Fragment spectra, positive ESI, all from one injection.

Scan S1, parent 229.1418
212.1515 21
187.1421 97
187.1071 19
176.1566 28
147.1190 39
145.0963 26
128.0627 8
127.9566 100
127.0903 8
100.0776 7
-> Unassigned. Observed at 2.9 min.

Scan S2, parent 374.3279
374.3285 46 C21H44NO4+ precursor
357.2986 100 C21H41O4+
339.2885 91 C21H39O3+
283.2666 11
265.2520 63 C18H33O+
247.2425 24 C18H31+
149.1358 7
135.1161 10 C10H15+
121.1001 9
95.0869 5
-> Lipid MG 18:1 (C21H40O4, [M+NH4]+); chains and positions are not fixed. Estimated probability 0.91. Observed at 2.9 min.

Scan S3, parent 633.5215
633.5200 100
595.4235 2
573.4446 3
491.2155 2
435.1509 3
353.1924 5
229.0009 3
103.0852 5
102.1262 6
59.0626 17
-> No confident match or formula. Observed at 3.0 min.

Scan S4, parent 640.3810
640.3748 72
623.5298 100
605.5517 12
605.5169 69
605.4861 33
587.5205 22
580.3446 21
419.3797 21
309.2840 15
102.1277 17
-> Not annotated. Observed at 3.0 min.

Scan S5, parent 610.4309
610.4330 100 C34H60NO8+ precursor
593.4028 5 C34H57O8+
575.4681 5
557.3833 23 C34H53O6+
482.3734 11 C32H50O3+•
441.3739 5 C30H49O2+
417.3729 71 C28H49O2+
151.0752 27 C9H11O2+
-> Likely formula C34H56O8 ([M+NH4]+, ion C34H60NO8+). Class: Prenol lipids. Estimated probability 1.00. Observed at 3.0 min.
Possible structures for C34H56O8 [M+NH4]+ (probability): 19% Cc1c(OC2OC(C(=O)O)C(O)C(O)C2O)cc2c(c1C)OC(C)(CCCC(C)CCCC(C)CCCC(C)C)CC2 (in silico) | 81% something else

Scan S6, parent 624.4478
624.4459 70 C35H62NO8+ precursor
607.4201 15 C35H59O8+
431.3884 100 C29H51O2+
165.0906 35 C10H13O2+
-> Likely formula C35H58O8 ([M+NH4]+, ion C35H62NO8+). Class: Prenol lipids. Estimated probability 1.00. Observed at 3.2 min.
Possible structures for C35H58O8 [M+NH4]+ (probability): 23% Cc1c(C)c2c(c(C)c1OC1OC(C(=O)O)C(O)C(O)C1O)CCC(C)(CCCC(C)CCCC(C)CCCC(C)C)O2 (in silico) | 77% something else

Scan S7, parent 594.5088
577.4812 73 C36H65O5+
559.4710 100 C36H63O4+
541.4580 13
523.4517 7 C36H59O2+
477.3950 5 C30H53O4+
405.3683 14
391.3560 5 C26H47O2+
279.2333 5 C18H31O2+
-> Likely formula C36H64O5 ([M+NH4]+, ion C36H68NO5+). Estimated probability 0.86. Observed at 3.2 min.

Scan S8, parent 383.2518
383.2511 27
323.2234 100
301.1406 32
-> Not annotated. Observed at 3.3 min.

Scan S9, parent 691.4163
691.4175 33 C40H60NaO8+ precursor
413.2662 100
301.1399 30 C16H22NaO4+
-> Composition C40H60NaO8+; not identified further. Estimated probability 0.94. Observed at 3.4 min.

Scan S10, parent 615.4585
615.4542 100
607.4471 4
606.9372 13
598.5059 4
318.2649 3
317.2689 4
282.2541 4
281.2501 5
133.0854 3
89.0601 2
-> No confident match or formula. Observed at 3.5 min.

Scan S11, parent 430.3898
430.3885 100 C25H52NO4+ precursor
413.3571 2
412.3709 1
395.3518 1 C25H47O3+
297.2782 12 C19H37O2+
174.1481 10 C9H20NO2+
156.1374 3 C9H18NO+
98.0950 1
-> Likely formula C25H51NO4 ([M+H]+, ion C25H52NO4+). Class: Fatty Acyls. Estimated probability 0.98. Observed at 4.3 min.
Possible structures for C25H51NO4 [M+H]+ (probability): 17% CCCCCCCCCCCCCCCC(=O)OC(C)CN(CC(C)O)CC(C)O (in silico) | 83% something else

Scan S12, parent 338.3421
338.3415 100 C22H44NO+ precursor
321.3156 29 C22H41O+
303.3053 18 C22H39+
149.1326 4 C11H17+
135.1170 5 C10H15+
121.1016 3 C9H13+
97.1019 5 C7H13+
95.0864 3 C7H11+
83.0867 5
69.0720 4
-> Composition C22H44NO+; not identified further. Class: Fatty Acyls. Estimated probability 1.00. Observed at 4.5 min.

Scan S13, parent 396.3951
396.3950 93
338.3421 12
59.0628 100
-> Not annotated. Observed at 4.5 min.

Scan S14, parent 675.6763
675.6762 45 C44H87N2O2+ precursor
338.3420 100 C22H44NO+
321.3153 11 C22H41O+
303.3053 5 C22H39+
185.0767 9
184.0731 24
-> Composition C44H87N2O2+; not identified further. Estimated probability 0.98. Observed at 4.6 min.

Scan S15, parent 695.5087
695.5084 100 C37H73N2NaO6P+ precursor
693.2838 2
636.4372 21 C34H64NNaO6P+
580.5348 15
512.4406 14
71.0631 1
-> Lipid SM 32:2;O2 (C37H73N2O6P, [M+Na]+); chains and positions are not fixed. Estimated probability 0.96. Observed at 4.6 min.

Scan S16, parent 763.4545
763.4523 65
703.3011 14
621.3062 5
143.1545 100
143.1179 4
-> Not annotated. Observed at 4.7 min.

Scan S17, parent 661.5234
661.5278 100 C36H74N2O6P+ precursor
184.0735 50 C5H15NO4P+
-> Likely formula C36H73N2O6P ([M+H]+, ion C36H74N2O6P+). Class: Sphingolipids. Estimated probability 0.99. Observed at 4.7 min.

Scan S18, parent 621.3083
621.3101 100 C33H51O7P2+ precursor
565.2483 26 C29H43O7P2+
509.1854 36 C25H35O7P2+
453.1232 11 C21H27O7P2+
433.1544 2 C19H31O7P2+
397.0609 2 C17H19O7P2+
335.1774 7
279.1148 7 C15H20O3P+
271.2056 5 C19H27O+
223.0520 7 C11H12O3P+
-> Likely formula C33H50O7P2 ([M+H]+, ion C33H51O7P2+). Class: Benzene and substituted derivatives. Estimated probability 0.94. Observed at 4.8 min.
Possible structures for C33H50O7P2 [M+H]+ (probability): 30% CC(C)(C)c1ccc(OP2OCC3(CO2)COP(=O)(Oc2ccc(C(C)(C)C)cc2C(C)(C)C)OC3)c(C(C)(C)C)c1 | 4% CC(C)(C)c1ccc(OP2(=O)OCC3(CO2)COP(=O)(c2ccc(C(C)(C)C)cc2C(C)(C)C)OC3)c(C(C)(C)C)c1 (in silico) | 66% something else

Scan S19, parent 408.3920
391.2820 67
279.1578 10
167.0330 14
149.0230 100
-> Unknown. Observed at 5.0 min.

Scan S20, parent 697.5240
697.5240 100 C37H75N2NaO6P+ precursor
638.4521 41 C34H66NNaO6P+
514.4600 24
-> Lipid SM 32:1;O2 (C37H75N2O6P, [M+Na]+); chains and positions are not fixed. Estimated probability 0.96. Observed at 5.1 min.

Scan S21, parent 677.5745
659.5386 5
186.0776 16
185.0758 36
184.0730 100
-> Not annotated. Observed at 5.2 min.

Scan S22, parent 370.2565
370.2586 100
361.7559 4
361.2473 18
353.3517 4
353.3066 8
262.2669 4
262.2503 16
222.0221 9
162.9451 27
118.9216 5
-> Unknown. Observed at 5.3 min.

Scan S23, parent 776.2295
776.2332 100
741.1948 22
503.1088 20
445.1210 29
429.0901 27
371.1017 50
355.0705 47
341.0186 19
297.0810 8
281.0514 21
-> No annotation. Observed at 5.5 min.

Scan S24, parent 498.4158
498.4160 42 C29H56NO5+ precursor
463.3791 100 C29H51O4+
372.9734 6
211.0953 39 C11H15O4+
193.0857 21 C11H13O3+
165.0904 66 C10H13O2+
137.0944 5
-> Likely formula C29H52O5 ([M+NH4]+, ion C29H56NO5+). Estimated probability 0.98. Observed at 5.5 min.

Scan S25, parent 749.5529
749.5556 100 C41H79N2NaO6P+ precursor
691.5666 4
690.4816 21 C38H70NNaO6P+
566.4856 14
184.0729 2
-> Likely formula C41H79N2O6P ([M+Na]+, ion C41H79N2NaO6P+). Estimated probability 0.99. Observed at 5.5 min.

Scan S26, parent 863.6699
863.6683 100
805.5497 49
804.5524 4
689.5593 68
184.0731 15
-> Unknown. Observed at 5.6 min.

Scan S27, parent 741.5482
741.5519 100 C39H79N2NaO7P+ precursor
731.5262 2
730.5524 3
730.5295 4
694.4222 1
682.4791 28 C36H70NNaO7P+
558.4832 13
184.0735 2
-> Likely formula C39H79N2O7P ([M+Na]+, ion C39H79N2NaO7P+). Class: Sphingolipids. Estimated probability 0.94. Observed at 5.6 min.

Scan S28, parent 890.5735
890.5647 55 C46H85NO13P+ precursor
873.5408 22
872.6395 9
828.4941 53
808.5139 39 C44H75NO10P+
806.4841 5 C40H73NO13P+
716.5744 13 C44H79NO4P+
613.5182 100 C40H69O4+
610.3223 64
184.0717 6
-> Formula only (level 4): ion C46H85NO13P+; adduct uncertain. Observed at 5.6 min.

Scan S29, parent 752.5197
752.5192 100 C40H76NNaO8P+ precursor
693.4456 15 C37H67NaO8P+
569.4506 11
547.4740 3 C35H63O4+
146.9819 1 C2H5NaO4P+
-> Likely formula C40H76NO8P ([M+Na]+, ion C40H76NNaO8P+). Class: Glycerophospholipids. Estimated probability 0.98. Observed at 5.7 min.

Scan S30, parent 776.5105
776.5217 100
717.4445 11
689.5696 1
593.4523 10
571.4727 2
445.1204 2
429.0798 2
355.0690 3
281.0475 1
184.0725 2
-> Unassigned. Observed at 5.7 min.

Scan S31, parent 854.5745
854.5689 100 C43H85NO13P+ precursor
837.5537 1 C43H82O13P+
836.6162 1
577.5159 11 C37H69O4+
184.0732 12 C5H15NO4P+
71.0618 1
-> The ion is best explained as C43H85NO13P+. Observed at 5.7 min.

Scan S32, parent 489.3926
489.3947 100 C31H53O4+ precursor
429.3730 64 C29H49O2+
411.3615 3 C29H47O+
401.3776 4 C28H49O+
233.1541 3 C15H21O2+
191.1434 3 C13H19O+
177.0909 12 C11H13O2+
165.0905 4 C10H13O2+
149.0960 3 C10H13O+
131.0855 4 C10H11+
-> Composition C31H53O4+; not identified further. Estimated probability 0.98. Observed at 5.7 min.

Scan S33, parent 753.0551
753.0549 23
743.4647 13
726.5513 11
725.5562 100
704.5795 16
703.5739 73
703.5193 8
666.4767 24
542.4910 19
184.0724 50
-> No confident match or formula. Observed at 5.8 min.

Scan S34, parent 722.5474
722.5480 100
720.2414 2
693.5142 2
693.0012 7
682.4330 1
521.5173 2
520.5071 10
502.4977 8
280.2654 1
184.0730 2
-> Not annotated. Observed at 5.9 min.

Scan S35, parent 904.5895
904.5881 20 C47H87NO13P+ precursor
887.5641 17 C47H84O13P+
627.5348 100 C41H71O4+
341.3054 5 C21H41O3+
-> Likely formula C47H83O13P ([M+NH4]+, ion C47H87NO13P+). Estimated probability 0.99. Observed at 5.9 min.

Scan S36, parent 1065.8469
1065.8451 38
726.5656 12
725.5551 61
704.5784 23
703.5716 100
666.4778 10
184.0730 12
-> No annotation. Observed at 5.9 min.

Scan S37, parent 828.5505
828.5532 100 C46H80NNaO8P+ precursor
769.4785 15 C43H71NaO8P+
645.4870 16
623.5002 1
184.0727 1
-> Likely formula C46H80NO8P ([M+Na]+, ion C46H80NNaO8P+). Class: Glycerophospholipids. Estimated probability 0.92. Observed at 6.0 min.

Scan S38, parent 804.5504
804.5508 100 C44H80NNaO8P+ precursor
745.4779 16 C41H71NaO8P+
621.4853 14
599.5021 3
184.0723 1
146.9818 1 C2H5NaO4P+
-> Likely formula C44H80NO8P ([M+Na]+, ion C44H80NNaO8P+). Class: Glycerophospholipids. Estimated probability 0.92. Observed at 6.1 min.

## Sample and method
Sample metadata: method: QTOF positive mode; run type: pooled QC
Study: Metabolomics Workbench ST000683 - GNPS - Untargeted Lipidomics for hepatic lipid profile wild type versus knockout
